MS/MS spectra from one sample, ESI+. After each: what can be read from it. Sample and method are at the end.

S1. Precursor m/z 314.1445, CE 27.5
{57.0344, 199}[C3H5O+]  {61.0292, 38}  {69.0343, 89}[C4H5O+]  {71.0135, 63}[C3H3O2+]  {71.0499, 92}[C4H7O+]  {73.0292, 150}[C3H5O2+]  {75.0448, 46}[C3H7O2+]  {81.0341, 71}[C5H5O+]  {85.0290, 254}[C4H5O2+]  {97.0289, 112}[C5H5O2+]  {99.0445, 257}[C5H7O2+]  {109.0287, 41}[C6H5O2+]  {117.0549, 999}[C5H9O3+ (C6H15NO6 lost)]  {127.0391, 82}[C6H7O3+ (C5H17NO6 lost)]  {135.0652, 133}[C5H11O4+ (C6H13NO5 lost)]  {136.0618, 45}  {145.0493, 88}[C6H9O4+ (C5H15NO5 lost)]  {153.0182, 313}[C7H5O4+ (C4H19NO5 lost)]  {153.0393, 52}[C4H9O6+ (C7H15NO3 lost)]
Annotation?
Ion C11H24NO9+, likely [M+NH4]+ of C11H20O9; structure open. (p = 0.96).

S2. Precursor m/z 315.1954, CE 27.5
{67.0550, 49}[C5H7+]  {69.0707, 120}[C5H9+]  {81.0705, 84}[C6H9+]  {91.0546, 98}[C7H7+]  {93.0704, 56}[C7H9+]  {95.0861, 55}[C7H11+]  {105.0702, 68}[C8H9+]  {107.0859, 61}[C8H11+]  {109.1015, 80}[C8H13+]  {119.0857, 159}[C9H11+ (C11H16O3 lost)]  {132.0568, 62}  {135.0802, 67}[C9H11O+ (C11H16O2 lost)]  {135.1170, 100}[C10H15+ (C10H12O3 lost)]  {145.0649, 49}[C10H9O+ (C10H18O2 lost)]  {147.0804, 999}[C10H11O+ (C10H16O2 lost)]  {149.0964, 66}[C10H13O+ (C10H14O2 lost)]  {153.0181, 161}  {161.0961, 118}[C11H13O+ (C9H14O2 lost)]  {173.0963, 109}[C12H13O+ (C8H14O2 lost)]  {185.0970, 47}[C13H13O+ (C7H14O2 lost)]  {187.1113, 51}[C13H15O+ (C7H12O2 lost)]  {199.1119, 90}[C14H15O+ (C6H12O2 lost)]  {213.1270, 69}[C15H17O+ (C5H10O2 lost)]  {241.1576, 53}  {269.1901, 50}[C19H25O+ (CH2O2 lost)]  {279.1742, 98}[C20H23O+ (2 H2O lost)]  {297.1851, 121}[C20H25O2+ (H2O lost)]  {315.1950, 233}[C20H27O3+ precursor]
What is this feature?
The ion is C20H27O3+. (p = 1.00).

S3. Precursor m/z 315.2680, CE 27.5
{55.0551, 131}[C4H7+]  {67.0550, 173}[C5H7+]  {69.0706, 157}[C5H9+]  {69.9722, 134}  {81.0705, 658}[C6H9+]  {85.0655, 192}[C5H9O+]  {93.0704, 309}[C7H9+]  {95.0861, 471}[C7H11+]  {105.0702, 366}[C8H9+]  {107.0860, 293}[C8H11+]  {109.1013, 217}[C8H13+]  {119.0859, 337}[C9H11+ (C13H24O lost)]  {121.1013, 273}[C9H13+ (C13H22O lost)]  {131.0853, 252}[C10H11+ (C12H24O lost)]  {133.1013, 148}[C10H13+ (C12H22O lost)]  {135.1168, 178}[C10H15+ (C12H20O lost)]  {145.1012, 467}[C11H13+ (C11H22O lost)]  {147.1168, 161}[C11H15+ (C11H20O lost)]  {149.1327, 195}[C11H17+ (C11H18O lost)]  {159.1169, 999}[C12H15+ (C10H20O lost)]  {161.1327, 167}[C12H17+ (C10H18O lost)]  {173.1321, 228}[C13H17+ (C9H18O lost)]  {187.1476, 124}[C14H19+ (C8H16O lost)]  {213.1638, 120}[C16H21+ (C6H14O lost)]  {215.1797, 262}[C16H23+ (C6H12O lost)]  {297.2572, 277}[C22H33+ (H2O lost)]  {299.1114, 243}  {315.2675, 713}[C22H35O+ precursor]
Which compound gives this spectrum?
The ion is C22H35O+. (p = 1.00).
Ranked candidates: Ganaxolone, CC(=O)C1CCC2C3CCC4CC(C)(O)CCC4(C)C3CCC12C as [M+H-H2O]+: 0.22 | CC(=O)C1CCC2C3CC=C4CC(C)CCC4(C)C3CCC12C as [M+H]+: 0.19 | CC(=O)C1CCC2C1(C)CCC1C3(C)CCC(O)CC3CCC12C as [M+H-H2O]+: 0.07 | CC=C1CCC2C3CCC4CC(C)(O)CCC4(C)C3CC(O)C12C as [M+H-H2O]+: 0.07 | CC(CO)C1CCC2C3CC=C4CC(O)CCC4(C)C3CCC12C as [M+H-H2O]+: 0.07 | not listed: 0.38

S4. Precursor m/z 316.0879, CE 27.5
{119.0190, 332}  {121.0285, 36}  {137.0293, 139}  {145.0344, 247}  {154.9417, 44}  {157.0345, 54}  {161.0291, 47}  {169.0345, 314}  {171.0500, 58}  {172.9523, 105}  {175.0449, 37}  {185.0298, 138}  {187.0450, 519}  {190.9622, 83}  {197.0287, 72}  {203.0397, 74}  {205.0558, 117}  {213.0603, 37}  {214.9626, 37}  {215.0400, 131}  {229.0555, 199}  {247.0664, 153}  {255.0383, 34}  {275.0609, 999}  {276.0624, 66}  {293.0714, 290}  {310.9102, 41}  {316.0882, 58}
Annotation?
Unknown.

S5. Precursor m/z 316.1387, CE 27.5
{154.0861, 999}[C8H12NO2+ (C6H10O5 lost)]
Best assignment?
Ion C14H22NO7+, likely [M+H]+ of C14H21NO7; structure open. (p = 0.91).

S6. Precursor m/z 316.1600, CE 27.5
{55.0551, 111}[C4H7+]  {57.0343, 294}[C3H5O+]  {59.0499, 128}[C3H7O+]  {61.0292, 148}[C2H5O2+]  {69.0343, 163}[C4H5O+]  {71.0499, 160}[C4H7O+]  {81.0343, 76}[C5H5O+]  {83.0497, 241}[C5H7O+]  {85.0290, 298}[C4H5O2+]  {97.0288, 143}[C5H5O2+]  {101.0601, 999}[C5H9O2+]  {109.0286, 60}[C6H5O2+]  {119.0191, 47}  {119.0705, 297}[C5H11O3+ (C6H15NO6 lost)]  {127.0392, 115}[C6H7O3+ (C5H19NO6 lost)]  {136.0756, 73}  {137.0595, 131}[C8H9O2+ (C3H17NO7 lost)]  {137.0808, 425}[C5H13O4+ (C6H13NO5 lost)]  {145.0495, 42}[C6H9O4+ (C5H17NO5 lost)]  {153.0181, 164}[C7H5O4+ (C4H21NO5 lost)]  {154.0219, 156}  {154.0505, 143}[C7H8NO3+ (C4H18O6 lost)]  {154.0862, 99}[C8H12NO2+ (C3H14O7 lost)]  {172.9523, 91}  {190.9621, 70}  {214.9626, 64}  {227.0763, 40}[C7H15O8+ (C4H11NO lost)]  {275.0613, 41}
What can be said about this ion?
Ion C11H26NO9+, likely [M+NH4]+ of C11H22O9; structure open. (p = 0.98).

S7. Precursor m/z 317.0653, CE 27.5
{65.0393, 7}  {92.0262, 25}[C6H4O+•]  {93.0340, 28}[C6H5O+]  {121.0286, 20}[C7H5O2+ (C9H8O5 lost)]  {126.0311, 12}  {139.0391, 15}[C7H7O3+ (C9H6O4 lost)]  {151.0389, 12}[C8H7O3+ (C8H6O4 lost)]  {153.0182, 164}[C7H5O4+ (C9H8O3 lost)]  {165.0181, 10}[C8H5O4+ (C8H8O3 lost)]  {201.0544, 14}[C12H9O3+ (C4H4O4 lost)]  {203.0343, 10}[C11H7O4+ (C5H6O3 lost)]  {217.0494, 24}[C12H9O4+ (C4H4O3 lost)]  {218.0576, 15}  {228.0415, 37}[C13H8O4+•]  {229.0493, 71}[C13H9O4+ (C3H4O3 lost)]  {231.0289, 10}[C12H7O5+ (C4H6O2 lost)]  {245.0444, 35}[C13H9O5+ (C3H4O2 lost)]  {246.0523, 31}[C13H10O5+•]  {257.0443, 43}[C14H9O5+ (C2H4O2 lost)]  {260.0317, 8}  {273.0392, 33}[C14H9O6+ (C2H4O lost)]  {274.0471, 67}[C14H10O6+•]  {284.0321, 8}  {285.0390, 73}[C15H9O6+ (CH4O lost)]  {302.0420, 224}[C15H10O7+•]  {317.0654, 999}[C16H13O7+ precursor]
Identity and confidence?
The ion is C16H13O7+. Likely class: Flavonoids. (p = 1.00).

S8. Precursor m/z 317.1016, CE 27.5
{69.0342, 164}  {119.0493, 57}[C8H7O+ (C9H10O5 lost)]  {123.0442, 515}[C7H7O2+ (C10H10O4 lost)]  {137.0595, 34}[C8H9O2+ (C9H8O4 lost)]  {139.0388, 61}[C7H7O3+ (C10H10O3 lost)]  {141.0546, 42}  {147.0440, 219}[C9H7O2+ (C8H10O4 lost)]  {149.0600, 33}[C9H9O2+ (C8H8O4 lost)]  {153.0183, 41}  {153.0546, 59}[C8H9O3+ (C9H8O3 lost)]  {161.0596, 48}[C10H9O2+ (C7H8O4 lost)]  {165.0546, 999}[C9H9O3+ (C8H8O3 lost)]  {177.0543, 36}[C10H9O3+ (C7H8O3 lost)]  {179.0703, 32}[C10H11O3+ (C7H6O3 lost)]  {183.0287, 43}  {195.0651, 40}  {207.0653, 60}[C11H11O4+ (C6H6O2 lost)]  {299.0912, 32}  {317.1001, 383}[C17H17O6+ precursor]
Which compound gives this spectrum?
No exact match. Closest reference: 3`,4,4`,5,7-Pentahydroxyflavan, Oc1cc(O)c2c(c1)OC(c1ccc(O)c(O)c1)CC2O ([M+H]+ 291.0863), shifted by +26.0157 (+C2H2). That gives C17H16O6 ([M+H]+). Reads as C2H2 more (two carbons and a double bond). The scaffold is a hypothesis.

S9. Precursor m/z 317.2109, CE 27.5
{55.0550, 88}[C4H7+]  {57.0706, 87}[C4H9+]  {60.0452, 174}  {67.0550, 349}[C5H7+]  {79.0547, 104}[C6H7+]  {81.0705, 284}[C6H9+]  {91.0549, 111}[C7H7+]  {93.0704, 177}[C7H9+]  {95.0496, 215}[C6H7O+]  {95.0862, 186}[C7H11+]  {105.0703, 130}[C8H9+]  {107.0858, 290}[C8H11+]  {109.0655, 114}[C7H9O+]  {109.1015, 672}[C8H13+]  {119.0857, 385}[C9H11+ (C11H18O3 lost)]  {121.1016, 81}[C9H13+ (C11H16O3 lost)]  {135.0806, 114}[C9H11O+ (C11H18O2 lost)]  {137.0597, 109}[C8H9O2+ (C12H20O lost)]  {137.0961, 999}[C9H13O+ (C11H16O2 lost)]  {151.0752, 203}[C9H11O2+ (C11H18O lost)]  {161.0964, 92}[C11H13O+ (C9H16O2 lost)]  {165.0912, 287}[C10H13O2+ (C10H16O lost)]  {173.0959, 106}[C12H13O+ (C8H16O2 lost)]  {189.1271, 145}[C13H17O+ (C7H12O2 lost)]  {207.1378, 86}[C13H19O2+ (C7H10O lost)]  {256.2632, 107}  {299.1996, 281}  {317.2112, 630}[C20H29O3+ precursor]
Best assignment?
The ion is C20H29O3+. (p = 1.00).

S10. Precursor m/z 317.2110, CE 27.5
{67.0549, 204}[C5H7+]  {69.0706, 205}[C5H9+]  {81.0704, 360}[C6H9+]  {83.0498, 178}[C5H7O+]  {91.0547, 267}[C7H7+]  {93.0703, 589}[C7H9+]  {95.0859, 370}[C7H11+]  {105.0702, 384}[C8H9+]  {107.0858, 420}[C8H11+]  {109.1015, 243}[C8H13+]  {119.0857, 368}[C9H11+ (C11H18O3 lost)]  {121.0650, 258}[C8H9O+ (C12H20O2 lost)]  {121.1013, 249}[C9H13+ (C11H16O3 lost)]  {131.0856, 212}[C10H11+ (C10H18O3 lost)]  {133.1012, 243}[C10H13+ (C10H16O3 lost)]  {135.0804, 340}[C9H11O+ (C11H18O2 lost)]  {145.1012, 256}[C11H13+ (C9H16O3 lost)]  {147.0803, 325}[C10H11O+ (C10H18O2 lost)]  {157.1013, 172}[C12H13+ (C8H16O3 lost)]  {159.0806, 159}[C11H11O+ (C9H18O2 lost)]  {159.1165, 195}[C12H15+ (C8H14O3 lost)]  {161.0960, 205}[C11H13O+ (C9H16O2 lost)]  {165.0551, 159}[C9H9O3+ (C11H20 lost)]  {183.1167, 179}[C14H15+ (C6H14O3 lost)]  {201.1274, 314}[C14H17O+ (C6H12O2 lost)]  {281.1896, 694}[C20H25O+ (2 H2O lost)]  {299.2004, 772}[C20H27O2+ (H2O lost)]  {317.2111, 999}[C20H29O3+ precursor]
Best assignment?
The ion is C20H29O3+. (p = 1.00).
Ranked candidates for C20H28O3 [M+H]+: CC(C)c1ccc2c(c1)C(O)CC1C(C)(C(=O)O)CCCC21C: 0.07 | Cafestol, CC12CCc3occc3C1CCC13CC(CCC12)C(O)(CO)C3: 0.04 | 11beta-Hydroxyatis-16-ene-3,14-dione, C=C1CC23CCC4C(C)(C)C(=O)CCC4(C)C2C(O)C1CC3=O: 0.03 | not listed: 0.86

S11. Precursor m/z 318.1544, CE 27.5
{57.0344, 44}[C3H5O+]  {61.0291, 88}[C2H5O2+]  {69.0342, 181}[C4H5O+]  {73.0291, 45}[C3H5O2+]  {81.0341, 63}[C5H5O+]  {85.0290, 999}[C4H5O2+]  {87.0448, 32}[C4H7O2+]  {91.0395, 63}[C3H7O3+]  {97.0289, 205}[C5H5O2+]  {99.0442, 31}[C5H7O2+]  {109.0289, 68}[C6H5O2+]  {121.0650, 856}[C8H9O+ (C6H15NO6 lost)]  {127.0391, 235}[C6H7O3+ (C8H17NO4 lost)]  {138.0913, 35}  {145.0495, 437}[C6H9O4+ (C8H15NO3 lost)]  {156.1022, 44}  {159.0804, 52}[C11H11O+ (C3H13NO6 lost)]  {163.0605, 115}[C6H11O5+ (C8H13NO2 lost)]  {179.0710, 40}  {180.0863, 55}  {187.0755, 165}[C12H11O2+ (C2H13NO5 lost)]  {205.0855, 103}[C12H13O3+ (C2H11NO4 lost)]  {229.0864, 46}[C14H13O3+ (H11NO4 lost)]  {247.0969, 65}[C14H15O4+ (H9NO3 lost)]  {265.1072, 37}
Best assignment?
Putatively Salidroside (C14H20O7, [M+NH4]+): OCC1OC(OCCc2ccc(O)cc2)C(O)C(O)C1O Ambiguous: 2-[4-(2-hydroxyethyl)phenoxy]-6-(hydroxymethyl)oxane-3,4,5-triol (OCCc1ccc(OC2OC(CO)C(O)C(O)C2O)cc1) fits too. Compound class: Organic oxygen compounds / Organooxygen compounds.

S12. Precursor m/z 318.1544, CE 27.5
{85.0290, 72}[C4H5O2+]  {110.0603, 55}  {126.0914, 77}  {138.0913, 193}[C8H12NO+ (C6H12O6 lost)]  {156.1019, 999}[C8H14NO2+ (C6H10O5 lost)]  {318.1539, 36}[C14H24NO7+ precursor]
What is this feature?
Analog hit: a known compound | COc1ccc(NCC(O)C(O)C(OC2OC(CO)C(O)C(O)C2O)C(O)CO)cc1 | [M+H]+ | delta -132.0423 | -C5H8O4. Ion C14H24NO7+, neutral C14H23NO7. The link is tentative.

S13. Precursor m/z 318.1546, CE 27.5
{57.0344, 65}[C3H5O+]  {61.0292, 122}[C2H5O2+]  {69.0343, 236}[C4H5O+]  {73.0292, 39}  {81.0342, 109}[C5H5O+]  {85.0290, 999}[C4H5O2+]  {87.0448, 36}  {91.0396, 76}[C3H7O3+]  {97.0288, 293}[C5H5O2+]  {99.0446, 53}[C5H7O2+]  {109.0290, 125}[C6H5O2+]  {121.0650, 757}[C8H9O+ (C6H15NO6 lost)]  {127.0391, 232}[C6H7O3+ (C8H17NO4 lost)]  {138.0549, 185}  {138.0914, 57}  {139.0392, 46}[C7H7O3+ (C7H17NO4 lost)]  {145.0495, 358}[C6H9O4+ (C8H15NO3 lost)]  {153.0182, 44}[C7H5O4+ (C7H19NO3 lost)]  {156.0652, 101}[C7H10NO3+ (C7H14O4 lost)]  {156.1020, 233}[C8H14NO2+ (C6H10O5 lost)]  {163.0599, 92}[C6H11O5+ (C8H13NO2 lost)]  {180.0866, 228}[C6H14NO5+ (C8H10O2 lost)]  {187.0753, 121}[C12H11O2+ (C2H13NO5 lost)]  {205.0855, 87}[C12H13O3+ (C2H11NO4 lost)]  {229.0862, 40}[C14H13O3+ (H11NO4 lost)]  {247.0970, 47}[C14H15O4+ (H9NO3 lost)]  {265.1075, 40}[C14H17O5+ (2 H2O + NH3 lost)]  {318.1530, 65}[C14H24NO7+ precursor]
Which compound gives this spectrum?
The ion is C14H24NO7+. (p = 1.00).

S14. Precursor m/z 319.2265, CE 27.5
{55.0551, 110}[C4H7+]  {83.0498, 999}[C5H7O+]  {137.0597, 55}[C8H9O2+ (C12H22O lost)]  {151.0390, 33}  {153.0178, 33}  {168.0657, 57}  {257.2661, 39}
Annotation?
The ion is C20H31O3+. Likely class: Prenol lipids. (p = 1.00).

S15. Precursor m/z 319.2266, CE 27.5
{55.0551, 106}[C4H7+]  {83.0498, 999}[C5H7O+]
What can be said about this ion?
The ion is C20H31O3+. Likely class: Prenol lipids. (p = 1.00).

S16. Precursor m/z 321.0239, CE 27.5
{139.0390, 53}  {147.0441, 62}  {173.0235, 46}  {175.0391, 49}[C10H7O3+ (C4H2O6 lost)]  {201.0180, 104}  {203.0339, 75}[C11H7O4+ (C3H2O5 lost)]  {219.0290, 36}  {229.0132, 92}  {231.0287, 131}[C12H7O5+ (C2H2O4 lost)]  {247.0236, 97}[C12H7O6+ (C2H2O3 lost)]  {257.0081, 210}  {259.0237, 195}[C13H7O6+ (CH2O3 lost)]  {275.0186, 202}[C13H7O7+ (CH2O2 lost)]  {277.0345, 150}[C13H9O7+ (CO2 lost)]  {285.0030, 151}  {303.0134, 999}  {321.0245, 132}[C14H9O9+ precursor]
Best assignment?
The ion is C14H9O9+. (p = 1.00).

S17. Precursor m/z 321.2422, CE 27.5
{55.0551, 135}[C4H7+]  {67.0551, 35}  {69.0706, 36}  {81.0705, 50}[C6H9+]  {83.0497, 999}[C5H7O+]  {95.0860, 56}[C7H11+]  {97.1016, 49}[C7H13+]  {105.0704, 33}  {107.0860, 33}  {109.0655, 40}[C7H9O+]  {121.0651, 46}[C8H9O+]  {135.0805, 289}[C9H11O+ (C11H22O2 lost)]  {195.1742, 121}[C13H23O+ (C7H10O2 lost)]  {229.1595, 97}  {303.2314, 116}[C20H31O2+ (H2O lost)]
Annotation?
The ion is C20H33O3+. (p = 1.00).

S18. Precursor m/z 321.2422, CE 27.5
{55.0551, 210}[C4H7+]  {57.0707, 341}[C4H9+]  {67.0550, 143}[C5H7+]  {69.0707, 244}[C5H9+]  {71.0500, 206}[C4H7O+]  {71.0863, 209}[C5H11+]  {73.0656, 148}[C4H9O+]  {81.0705, 435}[C6H9+]  {83.0497, 300}[C5H7O+]  {85.0653, 203}[C5H9O+]  {93.0704, 174}[C7H9+]  {95.0860, 283}[C7H11+]  {97.1016, 133}[C7H13+]  {105.0703, 141}[C8H9+]  {107.0859, 268}[C8H11+]  {109.0651, 273}[C7H9O+]  {109.1014, 256}[C8H13+]  {119.0856, 126}[C9H11+]  {121.0650, 369}[C8H9O+]  {121.1012, 189}[C9H13+]  {123.1170, 220}[C9H15+ (C11H18O3 lost)]  {135.0805, 999}[C9H11O+ (C11H22O2 lost)]  {161.0963, 196}[C11H13O+ (C9H20O2 lost)]  {173.0960, 151}[C12H13O+ (C8H20O2 lost)]  {177.1636, 122}[C13H21+ (C7H12O3 lost)]  {195.1745, 268}[C13H23O+ (C7H10O2 lost)]  {229.1583, 177}  {303.2318, 129}[C20H31O2+ (H2O lost)]
Best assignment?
Ion C20H33O3+, likely [M+H]+ of C20H32O3; structure open. Likely class: Prenol lipids. (p = 0.92).
Ranked candidates for C20H32O3 [M+H]+: CC1=CC(=O)CC2C1(C)CCC(C)C2(C)CCC(C)CC(=O)O: 0.30 | not listed: 0.70

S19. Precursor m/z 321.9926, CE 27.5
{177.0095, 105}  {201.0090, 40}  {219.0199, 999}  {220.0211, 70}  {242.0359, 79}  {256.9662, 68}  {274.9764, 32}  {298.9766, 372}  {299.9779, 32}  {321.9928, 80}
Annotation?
No confident match or formula.

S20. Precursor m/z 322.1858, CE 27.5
{79.0548, 36}[C6H7+]  {85.0290, 74}[C4H5O2+]  {107.0859, 482}[C8H11+]  {125.0962, 999}[C8H13O+ (C6H15NO6 lost)]  {160.0757, 175}  {304.0168, 43}
Identity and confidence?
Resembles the [M+NH4]+ spectrum of 2-(hydroxymethyl)-6-(6-hydroxy-6-methyl-3-propan-2-ylcyclohex-3-en-1-yl)oxyoxane-3,4,5-triol (CC(C)C1=CCC(C)(O)C(OC2OC(CO)C(O)C(O)C2O)C1, m/z 350.2173); the precursor differs by -C2H4. Ion C14H28NO7+, neutral C14H24O7. The formula is firmer than the structure.

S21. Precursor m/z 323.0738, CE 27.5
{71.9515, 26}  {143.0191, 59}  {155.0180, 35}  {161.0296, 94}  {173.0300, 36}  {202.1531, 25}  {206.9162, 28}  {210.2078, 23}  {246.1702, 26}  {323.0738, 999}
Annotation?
Not annotated.

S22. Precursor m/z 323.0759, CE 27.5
{68.9978, 48}[C3HO2+]  {69.0344, 31}  {79.0548, 36}  {95.0498, 43}[C6H7O+]  {97.0289, 62}[C5H5O2+]  {107.0495, 67}[C7H7O+]  {111.0443, 50}[C6H7O2+]  {123.0443, 67}[C7H7O2+]  {127.0390, 38}  {135.0442, 84}[C8H7O2+ (C7H8O6 lost)]  {139.0389, 999}[C7H7O3+ (C8H8O5 lost)]  {147.0438, 35}  {151.0391, 74}[C8H7O3+ (C7H8O5 lost)]  {155.0338, 409}[C7H7O4+ (C8H8O4 lost)]  {163.0389, 219}[C9H7O3+ (C6H8O5 lost)]  {167.0340, 43}[C8H7O4+ (C7H8O4 lost)]  {179.0341, 61}[C9H7O4+ (C6H8O4 lost)]  {181.0496, 168}[C9H9O4+ (C6H6O4 lost)]  {193.0494, 35}  {259.0605, 32}  {261.0756, 48}[C14H13O5+ (CH2O3 lost)]  {269.0441, 97}[C15H9O5+ (3 H2O lost)]  {287.0547, 109}[C15H11O6+ (2 H2O lost)]  {305.0649, 79}[C15H13O7+ (H2O lost)]
Best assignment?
Ion C15H15O8+, likely [M+H]+ of C15H14O8; structure open. (p = 0.97).
Ranked candidates for C15H14O8 [M+H]+: O=C1C=C(C2Oc3cc(O)cc(O)c3CC2O)CC(C(=O)O)O1: 0.06 | 2-(3,4-dihydroxyphenyl)-4H-chromene-2,3,3,5,7-pentol, Oc1cc(O)c2c(c1)OC(O)(c1ccc(O)c(O)c1)C(O)(O)C2: 0.04 | Leucodelphinidin, Oc1cc(O)c2c(c1)OC(c1cc(O)c(O)c(O)c1)C(O)C2O: 0.03 | not listed: 0.87

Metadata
Organism listed for the study: Vernicia fordii
Instrument: Q Exactive
Dataset: Reference metabolome of Vernicia fordii, several tissues, redundant spectra removed
